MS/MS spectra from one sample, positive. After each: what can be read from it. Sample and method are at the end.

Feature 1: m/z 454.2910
Mz=313.2726, relInt=1000, annotation=C19H37O3+
Mz=314.2770, relInt=242
Mz=454.2952, relInt=190, annotation=precursor
Mz=282.2737, relInt=187
Mz=239.2443, relInt=94
Mz=95.0841, relInt=64, annotation=C7H11+
Mz=155.0153, relInt=53
Mz=323.2546, relInt=53
Mz=393.2451, relInt=53
Mz=452.2979, relInt=53
Mz=243.1019, relInt=52
Mz=123.1221, relInt=51
Mz=172.0417, relInt=49
Mz=216.0602, relInt=47
Interpretation: Level 3: LPE 16:0 | C21H44NO7P | [M+H]+. Retention time: 352 s.

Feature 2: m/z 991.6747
Mz=496.3405, relInt=1000
Mz=184.0717, relInt=341, annotation=C5H15NO4P+
Mz=104.1057, relInt=273, annotation=C5H14NO+
Mz=497.3432, relInt=232
Mz=518.3130, relInt=135
Mz=459.2232, relInt=62
Mz=498.3405, relInt=51
Mz=518.2556, relInt=41
Mz=497.2526, relInt=37
Mz=496.2074, relInt=36
Mz=519.2980, relInt=32
Mz=551.2881, relInt=32
Mz=478.3402, relInt=32
Mz=105.1135, relInt=29
Interpretation: Composition C48H101N2O14P2+; not identified further. Likely class: Glycerophospholipids. Retention time: 354 s.

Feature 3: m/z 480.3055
Mz=339.2867, relInt=1000, annotation=C21H39O3+
Mz=308.2922, relInt=258, annotation=C20H38NO+
Mz=340.2976, relInt=213
Mz=184.0742, relInt=208
Mz=104.1069, relInt=162, annotation=C5H14NO+
Mz=478.2926, relInt=81
Mz=124.9989, relInt=79, annotation=C2H6O4P+
Mz=155.0089, relInt=57, annotation=C3H8O5P+
Mz=98.9859, relInt=55
Mz=265.2542, relInt=55, annotation=C18H33O+
Mz=177.0235, relInt=53
Mz=266.2586, relInt=48
Mz=167.0165, relInt=46
Mz=135.1221, relInt=43
Interpretation: Composition C23H47NO7P+; not identified further. Retention time: 360 s.

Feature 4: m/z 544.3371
Mz=485.2607, relInt=1000, annotation=C23H43NaO7P+
Mz=104.1061, relInt=286, annotation=C5H14NO+
Mz=486.2707, relInt=271
Mz=339.2881, relInt=255
Mz=146.9798, relInt=223
Mz=184.0706, relInt=60
Mz=340.2952, relInt=56
Mz=441.2329, relInt=55
Mz=105.1035, relInt=37
Mz=487.2623, relInt=34
Mz=341.1868, relInt=32
Mz=176.9884, relInt=31
Mz=485.1414, relInt=29
Mz=361.2779, relInt=28
Interpretation: Likely formula C26H52NO7P ([M+Na]+, ion C26H52NNaO7P+). Likely class: Glycerophospholipids. Retention time: 362 s.

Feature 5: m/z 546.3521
Mz=487.2757, relInt=1000, annotation=C23H45NaO7P+
Mz=104.1080, relInt=423, annotation=C5H14NO+
Mz=146.9793, relInt=288
Mz=341.3040, relInt=233, annotation=C21H41O3+
Mz=488.2769, relInt=231
Mz=140.0651, relInt=89
Mz=105.1140, relInt=73
Mz=104.0870, relInt=51
Mz=489.2904, relInt=48
Mz=342.3088, relInt=35
Mz=146.9529, relInt=29
Mz=342.2851, relInt=29
Mz=443.2596, relInt=28
Mz=164.9984, relInt=27
Interpretation: Tentative: LPC 18:0 (C26H54NO7P, [M+Na]+). Retention time: 385 s.

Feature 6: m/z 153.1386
Mz=153.1392, relInt=1000, annotation=precursor
Mz=96.0804, relInt=136, annotation=C6H10N+
Mz=125.1075, relInt=68, annotation=C7H13N2+
Mz=126.1067, relInt=54
Interpretation: Composition C9H17N2+; not identified further. Retention time: 553 s.

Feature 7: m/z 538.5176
Mz=264.2661, relInt=1000, annotation=C18H34N+
Mz=265.2711, relInt=199
Mz=282.2777, relInt=180, annotation=C18H36NO+
Mz=252.2681, relInt=129, annotation=C17H34N+
Mz=256.2568, relInt=30
Mz=283.2811, relInt=29
Mz=266.2653, relInt=26
Mz=253.2708, relInt=24
Mz=200.9494, relInt=22
Interpretation: Cer 18:1;O2/16:0, C34H67NO3, [M+H]+; ceramide by its class-specific fragments. Retention time: 564 s.

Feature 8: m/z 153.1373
Mz=153.1381, relInt=1000, annotation=precursor
Mz=125.1076, relInt=142, annotation=C7H13N2+
Mz=96.0795, relInt=140, annotation=C6H10N+
Mz=124.0915, relInt=60
Mz=111.0946, relInt=49
Mz=98.0846, relInt=44
Interpretation: Composition C9H17N2+; not identified further. Likely class: Azepanes. Retention time: 598 s.

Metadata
Source given for the study: animalia
MS platform: maXis
Preparation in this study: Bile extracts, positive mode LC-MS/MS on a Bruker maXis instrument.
Material: bile
Method: positive mode LC-MS/MS, maXis
Study: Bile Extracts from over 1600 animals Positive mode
Tags: Bile Acids, Animals, Bile Salts
